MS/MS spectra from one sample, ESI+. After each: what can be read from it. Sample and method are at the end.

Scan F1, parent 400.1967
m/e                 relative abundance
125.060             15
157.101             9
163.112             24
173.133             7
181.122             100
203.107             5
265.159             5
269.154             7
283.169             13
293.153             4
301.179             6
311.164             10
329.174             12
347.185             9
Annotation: Likely formula C19H26O8 ([M+NH4]+, ion C19H30NO8+). Elutes at 6.5 min.
Peaks: m/z 269.154 C18H21O2+ (CH9NO6 lost); m/z 203.107 C13H15O2+ (C6H15NO6 lost); m/z 181.122 C11H17O2+; m/z 173.133 C13H17+; m/z 163.112 C11H15O+; m/z 157.101 C12H13+; m/z 125.060 C7H9O2+

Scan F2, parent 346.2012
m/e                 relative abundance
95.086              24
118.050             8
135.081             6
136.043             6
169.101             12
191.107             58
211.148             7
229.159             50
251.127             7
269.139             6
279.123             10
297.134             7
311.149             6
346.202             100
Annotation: Ion formula C20H28NO4+; adduct and structure open. Elutes at 6.5 min.
Peaks: m/z 346.202 precursor; m/z 229.159 C16H21O+ (C4H7NO3 lost); m/z 211.148 C16H19+ (C4H9NO4 lost); m/z 191.107 C12H15O2+ (C8H13NO2 lost); m/z 169.101 C13H13+ (C7H15NO4 lost); m/z 135.081 C9H11O+; m/z 118.050 C4H8NO3+; m/z 95.086 C7H11+

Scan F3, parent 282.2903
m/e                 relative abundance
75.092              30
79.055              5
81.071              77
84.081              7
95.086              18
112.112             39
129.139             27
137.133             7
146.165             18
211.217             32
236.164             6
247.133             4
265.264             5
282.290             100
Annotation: Likely formula C17H35N3 ([M+H]+, ion C17H36N3+). Elutes at 6.5 min.
Structure candidates for C17H35N3 [M+H]+, most likely first: CC(C)=CCCC(C)=CCNCCCNCCCCN (in silico) 8%; CC(C)=CCCC(C)=CCNCCCCNCCCN (in silico) 6%; none of these 86%
Peaks: m/z 282.290 precursor; m/z 265.264 C17H33N2+ (NH3 lost); m/z 211.217 C13H27N2+ (C4H9N lost); m/z 146.165 C7H20N3+ (C10H16 lost); m/z 137.133 C10H17+ (C7H19N3 lost); m/z 129.139 C7H17N2+ (C10H19N lost); m/z 112.112 C7H14N+ (C10H22N2 lost); m/z 95.086 C7H11+ (C10H25N3 lost); m/z 84.081 C5H10N+ (C12H26N2 lost); m/z 81.071 C6H9+; m/z 79.055 C6H7+; m/z 75.092 C3H11N2+

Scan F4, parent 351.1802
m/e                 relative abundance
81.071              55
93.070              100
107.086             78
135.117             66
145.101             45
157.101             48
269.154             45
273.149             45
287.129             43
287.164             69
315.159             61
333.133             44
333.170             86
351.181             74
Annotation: Ion formula C19H27O6+; adduct and structure open. Elutes at 6.5 min.
Peaks: m/z 351.181 precursor; m/z 333.170 C19H25O5+ (H2O lost); m/z 315.159 C19H23O4+ (2 H2O lost); m/z 287.164 C18H23O3+ (CH2O2 + H2O lost); m/z 287.129 C17H19O4+ (C2H8O2 lost); m/z 273.149 C17H21O3+ (C2H6O3 lost); m/z 269.154 C18H21O2+ (CH6O4 lost); m/z 157.101 C12H13+ (C7H14O6 lost); m/z 135.117 C10H15+; m/z 107.086 C8H11+; m/z 93.070 C7H9+; m/z 81.071 C6H9+

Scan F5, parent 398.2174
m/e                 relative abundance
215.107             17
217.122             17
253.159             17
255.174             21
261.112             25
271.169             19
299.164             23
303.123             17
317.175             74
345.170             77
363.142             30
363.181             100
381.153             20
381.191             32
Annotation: Likely formula C20H28O7 ([M+NH4]+, ion C20H32NO7+). Elutes at 6.5 min.
Peaks: m/z 381.191 C20H29O7+ (NH3 lost); m/z 363.181 C20H27O6+ (H2O + NH3 lost); m/z 317.175 C19H25O4+ (CH7NO3 lost); m/z 303.123 C17H19O5+ (C3H13NO2 lost); m/z 299.164 C19H23O3+ (CH9NO4 lost); m/z 271.169 C18H23O2+ (C2H9NO5 lost); m/z 255.174 C18H23O+ (C2H9NO6 lost); m/z 253.159 C18H21O+ (C2H11NO6 lost); m/z 217.122 C14H17O2+ (C6H15NO5 lost); m/z 215.107 C14H15O2+ (C6H17NO5 lost)

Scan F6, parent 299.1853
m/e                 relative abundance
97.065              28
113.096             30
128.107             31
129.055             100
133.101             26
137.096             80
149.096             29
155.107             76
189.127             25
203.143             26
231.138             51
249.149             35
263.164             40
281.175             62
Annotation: Ion formula C16H27O5+; adduct and structure open. Elutes at 6.5 min.
Peaks: m/z 281.175 C16H25O4+ (H2O lost); m/z 263.164 C16H23O3+ (2 H2O lost); m/z 249.149 C15H21O3+ (CH6O2 lost); m/z 231.138 C15H19O2+ (CH8O3 lost); m/z 203.143 C14H19O+ (C2H8O4 lost); m/z 189.127 C13H17O+ (C3H10O4 lost); m/z 155.107 C9H15O2+ (C7H12O3 lost); m/z 149.096 C10H13O+ (C6H14O4 lost); m/z 137.096 C9H13O+ (C7H14O4 lost); m/z 133.101 C10H13+ (C6H14O5 lost); m/z 129.055 C6H9O3+ (C10H18O2 lost); m/z 113.096 C7H13O+ (C9H14O4 lost); m/z 97.065 C6H9O+

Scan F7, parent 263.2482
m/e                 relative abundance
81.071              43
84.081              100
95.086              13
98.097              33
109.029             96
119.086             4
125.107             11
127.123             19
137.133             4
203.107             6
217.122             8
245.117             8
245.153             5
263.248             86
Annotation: Ion formula C17H31N2+; adduct and structure open. Elutes at 6.6 min.
Peaks: m/z 263.248 precursor; m/z 127.123 C7H15N2+ (C10H16 lost); m/z 125.107 C7H13N2+ (C10H18 lost); m/z 98.097 C6H12N+ (C11H19N lost); m/z 95.086 C7H11+ (C10H20N2 lost); m/z 84.081 C5H10N+ (C12H21N lost); m/z 81.071 C6H9+ (C11H22N2 lost)

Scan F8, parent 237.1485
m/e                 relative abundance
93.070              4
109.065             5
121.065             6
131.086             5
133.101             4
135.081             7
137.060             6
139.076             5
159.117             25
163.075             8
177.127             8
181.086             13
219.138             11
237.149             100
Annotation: Likely formula C14H20O3 ([M+H]+, ion C14H21O3+). Elutes at 6.6 min.
Peaks: m/z 237.149 precursor; m/z 219.138 C14H19O2+ (H2O lost); m/z 181.086 C10H13O3+ (C4H8 lost); m/z 177.127 C12H17O+ (C2H4O2 lost); m/z 163.075 C10H11O2+ (C4H10O lost); m/z 159.117 C12H15+ (C2H6O3 lost); m/z 139.076 C8H11O2+ (C6H10O lost); m/z 137.060 C8H9O2+ (C6H12O lost); m/z 135.081 C9H11O+ (C5H10O2 lost); m/z 133.101 C10H13+ (C4H8O3 lost); m/z 131.086 C10H11+ (C4H10O3 lost); m/z 121.065 C8H9O+ (C6H12O2 lost); m/z 109.065 C7H9O+ (C7H12O2 lost); m/z 93.070 C7H9+ (C7H12O3 lost)

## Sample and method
Source given for the study: environmental samples
Acquired on: Q Exactive
Study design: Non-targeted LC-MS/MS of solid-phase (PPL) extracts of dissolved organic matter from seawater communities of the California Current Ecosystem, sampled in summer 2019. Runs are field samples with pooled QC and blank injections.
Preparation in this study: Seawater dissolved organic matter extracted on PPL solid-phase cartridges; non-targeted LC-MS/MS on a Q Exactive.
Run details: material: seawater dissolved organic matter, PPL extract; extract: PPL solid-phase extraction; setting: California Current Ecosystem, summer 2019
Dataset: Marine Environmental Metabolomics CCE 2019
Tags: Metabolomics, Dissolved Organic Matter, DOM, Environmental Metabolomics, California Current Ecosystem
